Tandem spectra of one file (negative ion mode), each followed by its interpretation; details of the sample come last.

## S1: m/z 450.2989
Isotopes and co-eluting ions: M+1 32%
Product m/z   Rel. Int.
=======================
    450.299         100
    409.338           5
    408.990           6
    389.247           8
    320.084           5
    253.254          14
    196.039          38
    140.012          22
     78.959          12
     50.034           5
Ion formula C22H45NO6P-; adduct and structure open. Likely class: Glycerophospholipids. It comes off at 243 s. Collision energy 30.
Peaks:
  78.959: O3P-
  140.012: C2H7NO4P-
  196.039: C5H11NO5P-
  253.254: C17H33O-
  389.247: C20H38O5P- (loss of C2H7NO)
  450.299: precursor

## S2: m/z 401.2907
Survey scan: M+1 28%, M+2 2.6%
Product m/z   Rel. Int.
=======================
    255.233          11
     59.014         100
Ion formula C22H41O6-; adduct and structure open. It comes off at 245 s. Collision energy 30.
Peaks:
  59.014: C2H3O2-
  255.233: C16H31O2-

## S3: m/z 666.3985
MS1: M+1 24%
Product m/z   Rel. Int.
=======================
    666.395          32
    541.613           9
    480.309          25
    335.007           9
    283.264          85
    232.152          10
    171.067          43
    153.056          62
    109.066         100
Formula only (level 4): C32H62NO11P, [M-H]-. It comes off at 245 s. Collision energy 30.
Peaks:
  109.066: C7H9O-
  153.056: C8H9O3-
  171.067: C8H11O4-
  283.264: C18H35O2-
  480.309: C23H47NO7P-
  666.395: precursor

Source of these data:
Mass spectrometer: Thermo Orbitrap ID-X Tribrid
Method: negative mode lipidomics, C18
Run type: pooled QC
Sample: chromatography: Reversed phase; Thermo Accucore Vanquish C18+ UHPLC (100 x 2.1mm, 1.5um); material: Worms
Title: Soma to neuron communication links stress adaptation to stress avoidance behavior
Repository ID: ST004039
